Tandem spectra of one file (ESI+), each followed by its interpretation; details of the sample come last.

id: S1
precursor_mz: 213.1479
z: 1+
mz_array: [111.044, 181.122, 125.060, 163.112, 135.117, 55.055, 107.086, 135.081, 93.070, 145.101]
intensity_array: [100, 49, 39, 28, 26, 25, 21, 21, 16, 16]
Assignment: The ion is C12H21O3+. Retention 13.4 min.

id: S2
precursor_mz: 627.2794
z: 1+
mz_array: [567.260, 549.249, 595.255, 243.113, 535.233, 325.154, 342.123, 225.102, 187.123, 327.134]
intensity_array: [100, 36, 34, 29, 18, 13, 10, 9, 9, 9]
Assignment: Main product ions: 567.260 C33H35N4O5+, 549.249 C33H33N4O4+. C35H39N4O7+; most likely C35H38N4O7 as [M+H]+. No structure assigned. Class: Tetrapyrroles and derivatives. Retention 13.5 min.

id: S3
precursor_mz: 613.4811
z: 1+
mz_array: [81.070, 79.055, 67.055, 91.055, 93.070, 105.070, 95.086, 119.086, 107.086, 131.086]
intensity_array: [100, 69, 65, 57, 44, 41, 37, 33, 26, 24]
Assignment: C39H65O5+; most likely C39H64O5 as [M+H]+. No structure assigned. Class: Glycerolipids. Retention 13.5 min.

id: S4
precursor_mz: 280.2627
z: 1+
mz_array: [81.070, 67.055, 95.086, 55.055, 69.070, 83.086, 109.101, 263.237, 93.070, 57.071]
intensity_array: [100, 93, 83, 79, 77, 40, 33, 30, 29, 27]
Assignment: Main product ions: 81.070 C6H9+, 67.055 C5H7+. The ion is C18H34NO+. Class: Fatty Acyls. Retention 13.7 min.

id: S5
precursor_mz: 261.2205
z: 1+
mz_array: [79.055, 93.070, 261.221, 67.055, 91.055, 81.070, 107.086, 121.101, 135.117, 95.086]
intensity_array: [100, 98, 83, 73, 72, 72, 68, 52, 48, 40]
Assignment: The ion is C18H29O+. Retention 13.8 min.

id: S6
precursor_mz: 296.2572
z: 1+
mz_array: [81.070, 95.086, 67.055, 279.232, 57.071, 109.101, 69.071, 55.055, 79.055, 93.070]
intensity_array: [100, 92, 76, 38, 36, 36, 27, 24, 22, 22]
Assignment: The ion is C18H34NO2+. Retention 13.8 min.

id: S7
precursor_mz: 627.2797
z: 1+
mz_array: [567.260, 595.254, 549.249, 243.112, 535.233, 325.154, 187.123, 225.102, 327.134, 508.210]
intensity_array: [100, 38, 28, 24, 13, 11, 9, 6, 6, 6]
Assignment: Assigned ions: 595.254 C34H35N4O6+, 567.260 C33H35N4O5+, 508.210 C27H30N3O7+, 327.134 C18H19N2O4+, 225.102 C14H13N2O+, 187.123 C12H15N2+. C35H39N4O7+; most likely C35H38N4O7 as [M+H]+. No structure assigned. Class: Tetrapyrroles and derivatives. Retention 13.9 min.

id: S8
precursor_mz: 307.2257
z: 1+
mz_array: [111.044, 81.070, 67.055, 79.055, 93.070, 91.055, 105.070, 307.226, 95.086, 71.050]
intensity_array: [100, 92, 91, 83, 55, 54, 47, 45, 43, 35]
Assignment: Fragment formulas: 111.044 C6H7O2+, 81.070 C6H9+, 67.055 C5H7+. The ion is C19H31O3+. Possibly formed in the source. Retention 13.9 min.

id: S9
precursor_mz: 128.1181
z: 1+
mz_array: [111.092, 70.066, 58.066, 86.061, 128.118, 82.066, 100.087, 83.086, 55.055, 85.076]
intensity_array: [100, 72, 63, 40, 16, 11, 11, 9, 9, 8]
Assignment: Main product ions: 111.092 C6H11N2+, 70.066 C4H8N+, 58.066 C3H8N+. The ion is C6H14N3+. Retention 14.0 min.
Chance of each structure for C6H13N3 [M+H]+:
  3-(3-aminopropylamino)propanenitrile, N#CCCNCCCN 10%
  (2-methyl-1,4,5,6-tetrahydropyrimidin-6-yl)methanamine, CC1=NCCC(CN)N1 6%
  none of these 84%

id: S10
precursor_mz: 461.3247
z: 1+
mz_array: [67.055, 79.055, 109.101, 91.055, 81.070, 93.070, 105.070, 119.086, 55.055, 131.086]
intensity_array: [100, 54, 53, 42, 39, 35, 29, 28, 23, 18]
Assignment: The ion is C28H45O5+. Retention 14.2 min.

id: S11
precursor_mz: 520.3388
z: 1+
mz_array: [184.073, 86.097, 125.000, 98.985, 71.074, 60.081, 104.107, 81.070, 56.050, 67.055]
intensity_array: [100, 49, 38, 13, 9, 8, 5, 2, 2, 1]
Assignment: Peaks explained: 184.073 C5H15NO4P+, 86.097 C5H12N+. Level 3: LPC 18:2 | C26H50NO7P | [M+H]+. Retention 14.2 min.

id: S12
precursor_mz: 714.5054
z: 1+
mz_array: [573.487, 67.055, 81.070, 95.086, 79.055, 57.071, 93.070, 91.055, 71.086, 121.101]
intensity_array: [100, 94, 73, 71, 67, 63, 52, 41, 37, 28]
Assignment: Fragments are those of a phosphatidylethanolamine. Mass fits PE 34:3, C39H72NO8P, as [M+H]+. Retention 14.3 min.

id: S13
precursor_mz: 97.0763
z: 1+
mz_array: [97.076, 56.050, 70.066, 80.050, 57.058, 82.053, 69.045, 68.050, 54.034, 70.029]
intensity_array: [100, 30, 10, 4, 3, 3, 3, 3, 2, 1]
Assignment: Assigned ions: 80.050 C5H6N+, 70.066 C4H8N+, 56.050 C3H6N+. The ion is C5H9N2+. Retention 14.4 min.

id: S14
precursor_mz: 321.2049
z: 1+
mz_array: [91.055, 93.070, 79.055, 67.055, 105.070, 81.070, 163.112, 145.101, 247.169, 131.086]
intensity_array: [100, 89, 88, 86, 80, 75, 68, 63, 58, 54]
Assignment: The ion is C19H29O4+. Retention 14.4 min.

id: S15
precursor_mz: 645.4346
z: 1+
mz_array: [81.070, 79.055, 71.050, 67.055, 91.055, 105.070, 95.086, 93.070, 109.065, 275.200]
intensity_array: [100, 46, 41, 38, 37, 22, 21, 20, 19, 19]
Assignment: The ion is C38H61O8+. Retention 14.6 min.

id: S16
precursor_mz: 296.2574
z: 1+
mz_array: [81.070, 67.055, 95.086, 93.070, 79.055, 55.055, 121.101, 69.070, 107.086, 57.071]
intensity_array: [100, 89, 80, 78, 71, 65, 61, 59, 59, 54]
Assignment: The ion is C18H34NO2+. Retention 14.7 min.

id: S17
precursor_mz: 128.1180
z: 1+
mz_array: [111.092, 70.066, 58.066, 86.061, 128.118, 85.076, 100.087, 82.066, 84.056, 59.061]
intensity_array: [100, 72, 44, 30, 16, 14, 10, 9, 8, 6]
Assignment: The ion is C6H14N3+. Retention 14.7 min.
Chance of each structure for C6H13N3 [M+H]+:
  3-(3-aminopropylamino)propanenitrile, N#CCCNCCCN 10%
  (2-methyl-1,4,5,6-tetrahydropyrimidin-6-yl)methanamine, CC1=NCCC(CN)N1 6%
  none of these 84%

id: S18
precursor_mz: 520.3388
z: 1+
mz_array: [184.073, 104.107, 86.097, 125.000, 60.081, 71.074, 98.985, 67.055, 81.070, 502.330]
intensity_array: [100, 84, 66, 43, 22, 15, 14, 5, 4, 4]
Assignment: Assigned ions: 184.073 C5H15NO4P+, 125.000 C2H6O4P+, 104.107 C5H14NO+, 98.985 H4O4P+, 86.097 C5H12N+, 60.081 C3H10N+. lysophosphatidylcholine; LPC 18:2; C26H50NO7P; [M+H]+. Retention 14.8 min.

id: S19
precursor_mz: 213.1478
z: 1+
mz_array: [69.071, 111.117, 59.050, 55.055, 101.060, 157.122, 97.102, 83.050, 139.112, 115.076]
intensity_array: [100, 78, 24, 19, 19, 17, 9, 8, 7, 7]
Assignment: The ion is C12H21O3+. Retention 14.8 min.

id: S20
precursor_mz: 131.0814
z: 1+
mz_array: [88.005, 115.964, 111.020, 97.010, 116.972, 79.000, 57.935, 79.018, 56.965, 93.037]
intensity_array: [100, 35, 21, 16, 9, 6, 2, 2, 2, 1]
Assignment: No confident match or formula. Retention 14.8 min.

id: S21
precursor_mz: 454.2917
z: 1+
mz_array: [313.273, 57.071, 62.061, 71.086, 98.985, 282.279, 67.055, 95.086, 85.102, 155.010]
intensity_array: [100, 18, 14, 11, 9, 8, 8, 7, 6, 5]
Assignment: Peaks explained: 313.273 C19H37O3+, 71.086 C5H11+, 62.061 C2H8NO+, 57.071 C4H9+. Fragments are those of a lysophosphatidylethanolamine. Mass fits LPE 16:0, C21H44NO7P, as [M+H]+. Branching and the place of the chain on the backbone are not determined. Retention 14.8 min.

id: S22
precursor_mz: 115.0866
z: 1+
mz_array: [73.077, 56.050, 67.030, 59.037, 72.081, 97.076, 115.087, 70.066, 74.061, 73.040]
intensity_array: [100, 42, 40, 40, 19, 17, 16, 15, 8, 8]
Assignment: Main product ions: 73.077 C3H9N2+, 72.081 C4H10N+, 67.030 C3H3N2+, 56.050 C3H6N+. C5H11N2O+; most likely C5H10N2O as [M+H]+. No structure assigned. Retention 14.9 min.

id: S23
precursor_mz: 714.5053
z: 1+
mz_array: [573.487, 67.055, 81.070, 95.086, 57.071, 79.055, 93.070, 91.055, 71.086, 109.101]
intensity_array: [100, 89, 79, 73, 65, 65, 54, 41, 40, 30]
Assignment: Fragments are those of a phosphatidylethanolamine. Mass fits PE 34:3, C39H72NO8P, as [M+H]+. Retention 14.9 min.

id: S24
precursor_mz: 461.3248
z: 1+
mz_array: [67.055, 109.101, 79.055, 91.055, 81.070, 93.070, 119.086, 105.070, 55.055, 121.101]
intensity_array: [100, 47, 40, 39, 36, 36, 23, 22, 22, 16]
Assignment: Assigned ions: 109.101 C8H13+, 67.055 C5H7+. The ion is C28H45O5+. Retention 14.9 min.

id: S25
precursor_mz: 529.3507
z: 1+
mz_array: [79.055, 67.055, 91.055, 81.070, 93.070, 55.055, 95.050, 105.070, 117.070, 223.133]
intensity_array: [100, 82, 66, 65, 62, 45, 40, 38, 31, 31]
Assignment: The ion is C32H49O6+. Retention 14.9 min.

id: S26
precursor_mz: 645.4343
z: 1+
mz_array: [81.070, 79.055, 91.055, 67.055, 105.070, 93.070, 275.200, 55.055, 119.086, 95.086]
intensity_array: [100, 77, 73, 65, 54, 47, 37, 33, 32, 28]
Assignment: The ion is C38H61O8+. Retention 15.0 min.

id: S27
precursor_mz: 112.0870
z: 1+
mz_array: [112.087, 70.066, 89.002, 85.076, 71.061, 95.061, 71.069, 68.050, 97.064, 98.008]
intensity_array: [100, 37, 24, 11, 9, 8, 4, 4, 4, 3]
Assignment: Fragments: 95.061 C5H7N2+, 85.076 C4H9N2+, 71.061 C3H7N2+, 70.066 C4H8N+. C5H10N3+; most likely C5H9N3 as [M+H]+. No structure assigned. Class: Azoles. Retention 15.1 min.
Chance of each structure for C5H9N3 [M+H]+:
  4,5-dimethyl-1H-imidazol-2-amine, Cc1nc(N)[nH]c1C 15%
  3,5-dimethyl-4H-imidazol-2-imine, CC1=NC(=N)N(C)C1 5%
  4-methyl-1,4-dihydropyrimidin-2-amine, CC1C=CNC(N)=N1 4%
  none of these 76%

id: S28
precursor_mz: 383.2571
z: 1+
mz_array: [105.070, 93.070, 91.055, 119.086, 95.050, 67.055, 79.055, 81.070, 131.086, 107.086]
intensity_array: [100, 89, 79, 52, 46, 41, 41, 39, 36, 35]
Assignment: Fragments: 105.070 C8H9+, 93.070 C7H9+. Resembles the [M+H-H2O]+ spectrum of 5-[2-(furan-3-yl)ethyl]-8-hydroxy-5,6,8a-trimethyl-3,4,4a,6,7,8-hexahydronaphthalene-1-carboxylic acid (CC1CC(O)C2(C)C(C(=O)O)=CCCC2C1(C)CCc1ccoc1, m/z 315.1955); the precursor differs by +C5H8. 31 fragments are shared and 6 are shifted. That gives C25H35O3+. The scaffold is a hypothesis. Retention 15.1 min.

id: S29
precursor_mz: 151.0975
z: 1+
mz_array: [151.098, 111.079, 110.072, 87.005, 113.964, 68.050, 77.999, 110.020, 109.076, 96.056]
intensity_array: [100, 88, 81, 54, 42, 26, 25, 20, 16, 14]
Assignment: The ion is C7H11N4+. Retention 15.1 min.

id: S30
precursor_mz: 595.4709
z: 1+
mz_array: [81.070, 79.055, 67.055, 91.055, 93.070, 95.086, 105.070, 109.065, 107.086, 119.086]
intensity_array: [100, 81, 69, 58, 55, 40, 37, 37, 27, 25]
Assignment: Peaks explained: 95.086 C7H11+, 93.070 C7H9+, 91.055 C7H7+, 81.070 C6H9+, 79.055 C6H7+, 67.055 C5H7+. The ion is C39H63O4+. Retention 15.2 min.

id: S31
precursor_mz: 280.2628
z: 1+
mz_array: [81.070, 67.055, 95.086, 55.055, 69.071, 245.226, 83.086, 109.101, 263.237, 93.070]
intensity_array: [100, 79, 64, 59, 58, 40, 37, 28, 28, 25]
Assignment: The ion is C18H34NO+. Class: Fatty Acyls. Retention 15.2 min.

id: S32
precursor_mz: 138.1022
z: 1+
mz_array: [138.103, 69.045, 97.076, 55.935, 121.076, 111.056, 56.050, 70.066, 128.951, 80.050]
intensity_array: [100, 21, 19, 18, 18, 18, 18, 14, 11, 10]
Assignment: The ion is C7H12N3+. Retention 15.2 min.

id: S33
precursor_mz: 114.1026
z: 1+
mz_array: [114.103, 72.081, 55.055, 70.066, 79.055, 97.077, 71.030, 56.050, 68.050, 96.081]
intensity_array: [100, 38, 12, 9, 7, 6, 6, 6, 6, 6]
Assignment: Main product ions: 72.081 C4H10N+, 70.066 C4H8N+, 55.055 C4H7+. The ion is C5H12N3+. Retention 15.3 min.

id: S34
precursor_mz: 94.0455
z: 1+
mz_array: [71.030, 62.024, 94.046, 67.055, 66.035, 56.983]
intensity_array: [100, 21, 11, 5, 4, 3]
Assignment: Unassigned. Retention 15.4 min.

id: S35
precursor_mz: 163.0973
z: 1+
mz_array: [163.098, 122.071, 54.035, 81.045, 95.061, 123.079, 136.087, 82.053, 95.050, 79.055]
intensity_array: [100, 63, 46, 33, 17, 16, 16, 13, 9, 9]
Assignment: Fragments: 136.087 C7H10N3+, 122.071 C6H8N3+, 95.061 C5H7N2+, 81.045 C4H5N2+, 79.055 C6H7+, 54.035 C3H4N+. The ion is C8H11N4+. Retention 15.5 min.

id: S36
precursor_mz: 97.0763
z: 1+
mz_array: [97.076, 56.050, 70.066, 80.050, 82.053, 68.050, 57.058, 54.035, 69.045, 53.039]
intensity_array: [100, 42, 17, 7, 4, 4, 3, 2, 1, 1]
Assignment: The ion is C5H9N2+. Retention 15.5 min.

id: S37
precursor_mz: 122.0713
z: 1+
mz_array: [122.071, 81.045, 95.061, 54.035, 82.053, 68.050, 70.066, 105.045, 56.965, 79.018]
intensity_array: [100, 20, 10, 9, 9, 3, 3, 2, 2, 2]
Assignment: The ion is C6H8N3+. Retention 15.5 min.

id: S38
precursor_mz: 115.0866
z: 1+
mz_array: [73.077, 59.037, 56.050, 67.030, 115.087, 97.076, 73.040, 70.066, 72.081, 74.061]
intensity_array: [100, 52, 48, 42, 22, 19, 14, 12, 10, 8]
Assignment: Peaks explained: 97.076 C5H9N2+, 73.077 C3H9N2+, 73.040 C2H5N2O+, 70.066 C4H8N+, 67.030 C3H3N2+, 56.050 C3H6N+. C5H11N2O+; most likely C5H10N2O as [M+H]+. No structure assigned. Retention 15.5 min.

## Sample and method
Species: Arabidopsis thaliana
MS platform: Q Exactive
Genotype: wild type (Col)
Method: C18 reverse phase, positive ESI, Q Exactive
Extract: methanol-water (1:1)
Time: 0 h after wounding
Setting: far-red enriched light
Material: leaves
Treatment: wounding
Study: Athaliana WT mutant 0-6h positive mode
MassIVE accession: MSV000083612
